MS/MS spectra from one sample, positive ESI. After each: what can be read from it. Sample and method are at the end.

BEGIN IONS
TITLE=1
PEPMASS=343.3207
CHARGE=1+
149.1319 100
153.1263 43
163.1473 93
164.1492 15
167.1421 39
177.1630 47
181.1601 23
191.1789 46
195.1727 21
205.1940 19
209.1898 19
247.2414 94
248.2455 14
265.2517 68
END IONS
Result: Likely formula C21H42O3 ([M+H]+, ion C21H43O3+). Estimated probability 0.99. It comes off at 4.8 min.
Peak formulas, by exact mass: 153.1263 = C10H17O+; 163.1473 = C12H19+; 167.1421 = C11H19O+; 177.1630 = C13H21+; 247.2414 = C18H31+; 265.2517 = C18H33O+

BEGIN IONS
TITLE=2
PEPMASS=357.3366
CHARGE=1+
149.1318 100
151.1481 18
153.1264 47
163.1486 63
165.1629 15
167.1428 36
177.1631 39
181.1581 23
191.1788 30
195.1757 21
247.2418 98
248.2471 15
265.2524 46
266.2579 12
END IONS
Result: Likely formula C22H44O3 ([M+H]+, ion C22H45O3+). Estimated probability 0.99. It comes off at 5.3 min.
Peak formulas, by exact mass: 151.1481 = C11H19+; 153.1264 = C10H17O+; 163.1486 = C12H19+; 165.1629 = C12H21+; 167.1428 = C11H19O+; 177.1631 = C13H21+; 181.1581 = C12H21O+; 191.1788 = C14H23+

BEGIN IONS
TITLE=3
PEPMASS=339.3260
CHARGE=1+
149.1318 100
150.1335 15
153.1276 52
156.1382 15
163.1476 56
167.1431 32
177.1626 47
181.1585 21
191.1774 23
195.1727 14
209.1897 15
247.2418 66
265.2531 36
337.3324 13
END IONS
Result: Likely formula C22H42O2 ([M+H]+, ion C22H43O2+). Estimated probability 0.95. It comes off at 5.4 min.
Peak formulas, by exact mass: 153.1276 = C10H17O+; 163.1476 = C12H19+; 167.1431 = C11H19O+; 177.1626 = C13H21+; 181.1585 = C12H21O+; 209.1897 = C14H25O+; 265.2531 = C18H33O+

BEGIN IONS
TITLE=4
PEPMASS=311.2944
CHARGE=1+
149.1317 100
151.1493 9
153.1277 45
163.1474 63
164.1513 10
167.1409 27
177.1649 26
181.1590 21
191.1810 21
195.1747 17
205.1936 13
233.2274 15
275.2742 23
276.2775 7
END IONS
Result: Likely formula C20H38O2 ([M+H]+, ion C20H39O2+). Estimated probability 0.94. It comes off at 5.4 min.
Peak formulas, by exact mass: 153.1277 = C10H17O+; 163.1474 = C12H19+; 181.1590 = C12H21O+; 195.1747 = C13H23O+

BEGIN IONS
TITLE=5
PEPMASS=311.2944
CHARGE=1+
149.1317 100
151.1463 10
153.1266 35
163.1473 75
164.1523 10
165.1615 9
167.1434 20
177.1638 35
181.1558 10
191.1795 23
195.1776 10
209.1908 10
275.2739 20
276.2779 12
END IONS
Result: Likely formula C20H38O2 ([M+H]+, ion C20H39O2+). Estimated probability 0.94. It comes off at 5.5 min.
Peak formulas, by exact mass: 153.1266 = C10H17O+; 163.1473 = C12H19+; 167.1434 = C11H19O+; 275.2739 = C20H35+

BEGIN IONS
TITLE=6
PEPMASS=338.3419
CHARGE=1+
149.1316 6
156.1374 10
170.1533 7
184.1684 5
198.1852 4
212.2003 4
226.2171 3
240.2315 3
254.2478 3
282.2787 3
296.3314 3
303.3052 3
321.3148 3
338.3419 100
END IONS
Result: The ion is C22H44NO+. Estimated probability 0.99. It comes off at 5.8 min.
Peak formulas, by exact mass: 156.1374 = C9H18NO+; 170.1533 = C10H20NO+; 184.1684 = C11H22NO+; 198.1852 = C12H24NO+; 212.2003 = C13H26NO+; 226.2171 = C14H28NO+; 240.2315 = C15H30NO+; 254.2478 = C16H32NO+; 282.2787 = C18H36NO+; 296.3314 = C20H42N+; 303.3052 = C22H39+; 321.3148 = C22H41O+; 338.3419 = C22H44NO+ (precursor)

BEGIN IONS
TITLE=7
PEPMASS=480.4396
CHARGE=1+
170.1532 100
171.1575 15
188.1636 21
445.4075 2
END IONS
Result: The ion is C30H58NO3+. Estimated probability 0.99. It comes off at 6.7 min.
Peak formulas, by exact mass: 170.1532 = C10H20NO+; 188.1636 = C10H22NO2+

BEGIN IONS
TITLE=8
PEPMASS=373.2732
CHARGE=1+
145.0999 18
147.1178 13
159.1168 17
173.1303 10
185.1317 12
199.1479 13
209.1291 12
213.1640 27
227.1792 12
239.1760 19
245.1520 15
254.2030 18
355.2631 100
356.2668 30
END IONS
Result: Likely formula C24H36O3 ([M+H]+, ion C24H37O3+). Estimated probability 0.94. It comes off at 6.9 min.
Peak formulas, by exact mass: 145.0999 = C11H13+; 159.1168 = C12H15+; 185.1317 = C14H17+; 199.1479 = C15H19+; 213.1640 = C16H21+; 227.1792 = C17H23+; 245.1520 = C16H21O2+; 254.2030 = C19H26+•; 355.2631 = C24H35O2+

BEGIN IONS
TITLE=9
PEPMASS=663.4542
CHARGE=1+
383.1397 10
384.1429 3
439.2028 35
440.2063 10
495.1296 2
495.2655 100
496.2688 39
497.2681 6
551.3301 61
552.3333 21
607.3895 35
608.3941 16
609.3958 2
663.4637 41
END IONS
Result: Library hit: Tris(2,4-di-tert-butylphenyl)phosphate; C42H63O4P; [M+H]+; C(C)(C)(C)c1ccc(OP(=O)(Oc2ccc(C(C)(C)C)cc2C(C)(C)C)Oc2ccc(C(C)(C)C)cc2C(C)(C)C)c(C(C)(C)C)c1. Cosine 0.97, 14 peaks. It comes off at 7.7 min.
Peak formulas, by exact mass: 383.1397 = C22H24O4P+; 439.2028 = C26H32O4P+; 495.2655 = C30H40O4P+; 607.3895 = C38H56O4P+

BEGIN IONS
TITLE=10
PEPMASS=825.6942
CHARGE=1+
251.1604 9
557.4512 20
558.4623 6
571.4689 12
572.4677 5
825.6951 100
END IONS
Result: Likely formula C51H94O6 ([M+Na]+, ion C51H94NaO6+). Class: Glycerolipids. Estimated probability 0.94. It comes off at 9.1 min.
Peak formulas, by exact mass: 251.1604 = C13H24NaO3+; 557.4512 = C34H62NaO4+; 825.6951 = C51H94NaO6+ (precursor)

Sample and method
Mass spectrometer: maXis
Material: synthetic acyl ester mixture with fatty acid C20:1
Method: LC-MS/MS, maXis Q-ToF, positive mode
Run type: standard
Data set: Synthetic mixtures of acyl esters
